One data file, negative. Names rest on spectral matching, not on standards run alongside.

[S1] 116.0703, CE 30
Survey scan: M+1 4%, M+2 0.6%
++++ above 50% of base peak: m/z 73.0279 [C3H5O2- (C2H5N lost)],116.0704 [C5H10NO2- (precursor)]
+++ 20-50%: m/z 99.9243
++ 5-20%: m/z 59.0124 [C2H3O2- (C3H7N lost)],72.0439 [C3H6NO- (C2H4O lost)],74.0233 [C2H4NO2- (C3H6 lost)],98.0233,99.0072
+ below 5%: m/z 71.0122,71.0486 [C4H7O- (CH3NO lost)],88.0388
Result: C5H10NO2-; most likely C5H11NO2 as [M-H]-. No structure assigned. Retention 431 s.

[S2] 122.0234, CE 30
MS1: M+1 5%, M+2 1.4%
++++ above 50% of base peak: m/z 122.0235 [C6H4NO2- (precursor)]
+++ 20-50%: m/z 94.0284 [C5H4NO- (CO lost)]
++ 5-20%: m/z 95.0124 [C5H3O2- (HCN lost)]
+ below 5%: m/z 65.9967,66.0333 [C4H4N- (C2O2 lost)],94.9791,95.0318
Result: C6H4NO2-; most likely C6H5NO2 as [M-H]-. No structure assigned. Retention 433 s.

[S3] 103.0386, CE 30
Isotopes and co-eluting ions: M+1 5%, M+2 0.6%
++++ above 50% of base peak: m/z 59.0123 [C2H3O2- (C2H4O lost)]
+++ 20-50%: m/z 103.0386 [C4H7O3- (precursor)]
++ 5-20%: m/z 57.0331 [C3H5O- (CH2O2 lost)]
+ below 5%: m/z 74.0232,85.0281
Result: Ion formula C4H7O3-; adduct and structure open. Retention 435 s.

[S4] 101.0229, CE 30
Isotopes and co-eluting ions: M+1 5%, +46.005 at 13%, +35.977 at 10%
++++ above 50% of base peak: m/z 57.0331 [C3H5O- (CO2 lost)],101.0230 [C4H5O3- (precursor)]
+++ 20-50%: m/z 59.0124 [C2H3O2- (C2H2O lost)],71.0124 [C3H3O2- (CH2O lost)],73.0281 [C3H5O2- (CO lost)]
+ below 5%: m/z 55.0173,58.0043,83.0121
Result: Ion formula C4H5O3-; adduct and structure open. Retention 438 s.

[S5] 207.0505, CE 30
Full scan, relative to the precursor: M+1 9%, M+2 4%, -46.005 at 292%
++++ above 50% of base peak: m/z 161.0449 [C6H9O5- (CH2O2 lost)]
+++ 20-50%: m/z 73.0276 [C3H5O2-]
++ 5-20%: m/z 72.0074,101.1220,132.9838,164.0714
Result: Ion formula C7H11O7-; adduct and structure open. Retention 443 s.

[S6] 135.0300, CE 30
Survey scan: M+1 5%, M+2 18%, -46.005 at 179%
++++ above 50% of base peak: m/z 135.0300 [C5H3N4O- (precursor)]
+++ 20-50%: m/z 92.0239 [C4H2N3- (HNCO lost)]
+ below 5%: m/z 65.0127,92.0490,93.0269,99.9242,107.0347,108.0440
Result: Ion formula C5H3N4O-; adduct and structure open. Likely class: Imidazopyrimidines. Retention 447 s.

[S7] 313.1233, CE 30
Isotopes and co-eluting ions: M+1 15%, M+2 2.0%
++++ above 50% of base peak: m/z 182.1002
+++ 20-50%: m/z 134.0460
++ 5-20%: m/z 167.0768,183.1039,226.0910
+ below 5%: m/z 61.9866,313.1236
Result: Not annotated. Retention 448 s.

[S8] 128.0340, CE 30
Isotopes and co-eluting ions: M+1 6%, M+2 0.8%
++++ above 50% of base peak: m/z 128.0340 [C5H6NO3- (precursor)]
+ below 5%: m/z 82.0284 [C4H4NO- (CH2O2 lost)],84.0438 [C4H6NO- (CO2 lost)],85.0278 [C4H5O2- (HNCO lost)],101.0229 [C4H5O3- (HCN lost)]
Result: Ion formula C5H6NO3-; adduct and structure open. Retention 449 s.

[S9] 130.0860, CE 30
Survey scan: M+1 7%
++++ above 50% of base peak: m/z 130.0861 [C6H12NO2- (precursor)]
++ 5-20%: m/z 88.0389 [C3H6NO2- (C3H6 lost)]
+ below 5%: m/z 57.0328 [C3H5O- (C3H7NO lost)],59.0120 [C2H3O2- (C4H9N lost)],61.9867,71.0123 [C3H3O2- (C3H9N lost)],73.0279 [C3H5O2- (C3H7N lost)],75.0070,85.0279 [C4H5O2- (C2H7N lost)],85.0641 [C5H9O- (CH3NO lost)],86.0597 [C4H8NO- (C2H4O lost)],87.0436 [C4H7O2- (C2H5N lost)],101.0229,102.9872,112.0389,113.0229
Result: C6H12NO2-; most likely C6H13NO2 as [M-H]-. No structure assigned. Likely class: Carboxylic acids and derivatives. Retention 451 s.
Candidates for C6H13NO2 [M-H]-, with the chance of each: 19% Leucine, CC(C)CC(N)C(=O)O; 6% 2-(propan-2-ylamino)propanoic acid, CC(C)NC(C)C(=O)O; 4% Isoleucine, CCC(C)C(N)C(=O)O; 71% something else

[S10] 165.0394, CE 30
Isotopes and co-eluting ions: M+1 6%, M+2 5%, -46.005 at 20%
++++ above 50% of base peak: m/z 75.0072 [C2H3O3- (C3H6O3 lost)],165.0400 [C5H9O6- (precursor)]
+++ 20-50%: m/z 147.0441
++ 5-20%: m/z 59.0121 [C2H3O2-],72.0076,121.0283,121.0650,129.0181 [C5H5O4- (2 H2O lost)],147.0290 [C5H7O5- (H2O lost)],148.0475
+ below 5%: m/z 57.0329,66.0332,71.0122,72.9911,85.0278 [C4H5O2- (CH4O4 lost)],89.0226 [C3H5O3- (C2H4O3 lost)],93.0334,96.9681,99.0071,101.0229,119.0489,120.0443,122.0595,136.0395,136.9313,138.0549
Result: Ion formula C5H9O6-; adduct and structure open. Likely class: Organooxygen compounds. Retention 452 s.

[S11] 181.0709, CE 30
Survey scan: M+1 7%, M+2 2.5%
++++ above 50% of base peak: m/z 181.0712 [C6H13O6- (precursor)]
+++ 20-50%: m/z 71.0123 [C3H3O2-],89.0230 [C3H5O3- (C3H8O3 lost)],101.0230 [C4H5O3- (C2H8O3 lost)]
++ 5-20%: m/z 59.0124 [C2H3O2-],73.0281 [C3H5O2-],85.0278 [C4H5O2- (C2H8O4 lost)],113.0229 [C5H5O3- (CH8O3 lost)],119.0337 [C4H7O4- (C2H6O2 lost)],138.0547,163.0603 [C6H11O5- (H2O lost)],166.0261
+ below 5%: m/z 54.9536,69.9045,97.0279 [C5H5O2- (CH8O4 lost)],103.0385,108.0439,112.0012,112.9845,115.0383 [C5H7O3- (CH6O3 lost)],131.0331 [C5H7O4- (CH6O2 lost)],138.0185,149.0438 [C5H9O5- (CH4O lost)],154.0260,161.0442
Result: Formula C6H14O6, ion [M-H]-. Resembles Mannitol (C(O)C(O)C(O)C(O)C(O)CO) but not peak for peak; possibly an isomer. Retention 454 s.

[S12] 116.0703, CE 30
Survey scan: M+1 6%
++++ above 50% of base peak: m/z 73.0279 [C3H5O2- (C2H5N lost)],116.0703 [C5H10NO2- (precursor)]
+++ 20-50%: m/z 99.9244
++ 5-20%: m/z 59.0123 [C2H3O2- (C3H7N lost)],72.0439 [C3H6NO- (C2H4O lost)],74.0231 [C2H4NO2- (C3H6 lost)],98.0233,99.0074
+ below 5%: m/z 71.0121,71.0485 [C4H7O- (CH3NO lost)],88.0388 [C3H6NO2- (C2H4 lost)]
Result: C5H10NO2-; most likely C5H11NO2 as [M-H]-. No structure assigned. Retention 454 s.

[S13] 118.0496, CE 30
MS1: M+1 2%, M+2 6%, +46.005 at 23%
++++ above 50% of base peak: m/z 72.0076 [C2H2NO2- (C2H6O lost)],73.0280 [C3H5O2- (CH3NO lost)],74.0232 [C2H4NO2- (C2H4O lost)]
+++ 20-50%: m/z 59.0123 [C2H3O2- (C2H5NO lost)],118.0494 [C4H8NO3- (precursor)]
++ 5-20%: m/z 99.0069,99.9243
+ below 5%: m/z 71.0123,100.9243
Result: C4H8NO3-; most likely C4H9NO3 as [M-H]-. No structure assigned. Retention 455 s.
Candidates for C4H9NO3 [M-H]-, with the chance of each: 23% threonine, CC(O)C(N)C(=O)O; 15% O-methylserine, COCC(N)C(=O)O; 3% 1-nitrosobutane-2,3-diol, CC(O)C(O)CN=O; 59% something else

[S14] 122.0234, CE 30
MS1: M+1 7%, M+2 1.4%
++++ above 50% of base peak: m/z 122.0235 [C6H4NO2- (precursor)]
+++ 20-50%: m/z 94.0284 [C5H4NO- (CO lost)]
++ 5-20%: m/z 95.0122 [C5H3O2- (HCN lost)]
+ below 5%: m/z 61.9867,66.0332 [C4H4N- (C2O2 lost)],95.0316
Result: C6H4NO2-; most likely C6H5NO2 as [M-H]-. No structure assigned. Retention 456 s.

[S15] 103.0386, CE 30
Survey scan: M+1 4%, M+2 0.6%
++++ above 50% of base peak: m/z 59.0123 [C2H3O2- (C2H4O lost)]
+++ 20-50%: m/z 103.0387 [C4H7O3- (precursor)]
++ 5-20%: m/z 57.0331 [C3H5O- (CH2O2 lost)]
+ below 5%: m/z 72.0076,74.0234,85.0281
Result: Ion formula C4H7O3-; adduct and structure open. Retention 458 s.

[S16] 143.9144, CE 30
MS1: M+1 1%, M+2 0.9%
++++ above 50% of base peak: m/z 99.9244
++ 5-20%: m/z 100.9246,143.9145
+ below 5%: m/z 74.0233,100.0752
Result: No annotation. Retention 461 s.

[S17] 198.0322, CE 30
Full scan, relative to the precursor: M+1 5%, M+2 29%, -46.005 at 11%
++++ above 50% of base peak: m/z 74.0230 [C2H4NO2-],181.0051 [C9H6ClO2- (NH3 lost)],198.0325 [C9H9ClNO2- (precursor)]
+++ 20-50%: m/z 72.0074 [C2H2NO2-],151.0597
++ 5-20%: m/z 65.9373,125.0150 [C7H6Cl- (C2H3NO2 lost)],154.0857,154.1230,186.9265
Result: Ion formula C9H9ClNO2-; adduct and structure open. Retention 465 s.

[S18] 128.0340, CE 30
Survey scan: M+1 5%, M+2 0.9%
++++ above 50% of base peak: m/z 128.0340 [C5H6NO3- (precursor)]
+ below 5%: m/z 55.0172 [C3H3O- (C2H3NO2 lost)],82.0283 [C4H4NO- (CH2O2 lost)],84.0438 [C4H6NO- (CO2 lost)],85.0280 [C4H5O2- (HNCO lost)],101.0229 [C4H5O3- (HCN lost)]
Result: Ion formula C5H6NO3-; adduct and structure open. Retention 472 s.

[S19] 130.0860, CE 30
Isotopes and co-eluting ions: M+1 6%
++++ above 50% of base peak: m/z 130.0861 [C6H12NO2- (precursor)]
++ 5-20%: m/z 88.0388 [C3H6NO2- (C3H6 lost)]
+ below 5%: m/z 57.0330 [C3H5O- (C3H7NO lost)],58.0282 [C2H4NO- (C4H8O lost)],59.0124 [C2H3O2- (C4H9N lost)],61.9868,71.0123 [C3H3O2- (C3H9N lost)],73.0279 [C3H5O2- (C3H7N lost)],75.0070,85.0279 [C4H5O2- (C2H7N lost)],85.0643 [C5H9O- (CH3NO lost)],86.0595 [C4H8NO- (C2H4O lost)],87.0437 [C4H7O2- (C2H5N lost)],101.0228,102.9872,112.0390,113.0231
Result: Ion formula C6H12NO2-; adduct and structure open. Likely class: Carboxylic acids and derivatives. Retention 474 s.

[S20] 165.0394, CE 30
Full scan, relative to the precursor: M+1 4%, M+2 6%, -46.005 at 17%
++++ above 50% of base peak: m/z 165.0400 [C5H9O6- (precursor)]
+++ 20-50%: m/z 75.0072 [C2H3O3- (C3H6O3 lost)],147.0441
++ 5-20%: m/z 72.0075,121.0282,129.0181 [C5H5O4- (2 H2O lost)],147.0290 [C5H7O5- (H2O lost)],148.0474
+ below 5%: m/z 57.0329 [C3H5O-],59.0122 [C2H3O2-],71.0121,72.9914,85.0277 [C4H5O2- (CH4O4 lost)],89.0226 [C3H5O3- (C2H4O3 lost)],94.0281,96.9683,99.0072,101.0228,111.0075,119.0488,120.0439,121.0389,121.0645,122.0601,136.9316,138.0547
Result: Ion formula C5H9O6-; adduct and structure open. Retention 475 s.

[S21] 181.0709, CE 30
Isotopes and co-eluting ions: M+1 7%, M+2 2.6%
++++ above 50% of base peak: m/z 181.0711 [C6H13O6- (precursor)]
+++ 20-50%: m/z 71.0123 [C3H3O2-],89.0229 [C3H5O3- (C3H8O3 lost)],101.0230 [C4H5O3- (C2H8O3 lost)]
++ 5-20%: m/z 59.0123 [C2H3O2-],73.0280 [C3H5O2-],85.0280 [C4H5O2- (C2H8O4 lost)],119.0335 [C4H7O4- (C2H6O2 lost)],138.0184,163.0606 [C6H11O5- (H2O lost)],166.0263
+ below 5%: m/z 57.0329 [C3H5O-],83.0120 [C4H3O2- (C2H10O4 lost)],94.0284,97.0279 [C5H5O2- (CH8O4 lost)],103.0386,110.0235,112.9840,113.0229 [C5H5O3- (CH8O3 lost)],115.0387 [C5H7O3- (CH6O3 lost)],131.0336 [C5H7O4- (CH6O2 lost)],137.0237,137.0336,138.0546,149.0443 [C5H9O5- (CH4O lost)]
Result: Level 3: C6H14O6 | [M-H]- | Mannitol or isomer | OCC(O)C(O)C(O)C(O)CO. Retention 476 s.

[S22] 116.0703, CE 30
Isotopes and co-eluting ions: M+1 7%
++++ above 50% of base peak: m/z 116.0703 [C5H10NO2- (precursor)]
+++ 20-50%: m/z 73.0279 [C3H5O2- (C2H5N lost)],99.9243
++ 5-20%: m/z 59.0123 [C2H3O2- (C3H7N lost)],72.0440 [C3H6NO- (C2H4O lost)],98.0232
+ below 5%: m/z 71.0122,71.0488 [C4H7O- (CH3NO lost)],74.0232 [C2H4NO2- (C3H6 lost)],88.0388 [C3H6NO2- (C2H4 lost)],99.0073
Result: C5H10NO2-; most likely C5H11NO2 as [M-H]-. No structure assigned. Retention 477 s.

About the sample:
Organism: Mus musculus
Instrument: Thermo Q Exactive Orbitrap
Study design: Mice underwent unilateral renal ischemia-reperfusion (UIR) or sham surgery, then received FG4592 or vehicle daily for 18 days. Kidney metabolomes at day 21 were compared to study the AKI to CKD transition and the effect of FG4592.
Run details: treatment: sham surgery; method: negative mode; time: day 21 after surgery; material: kidney; strain: C57BL/6
Title: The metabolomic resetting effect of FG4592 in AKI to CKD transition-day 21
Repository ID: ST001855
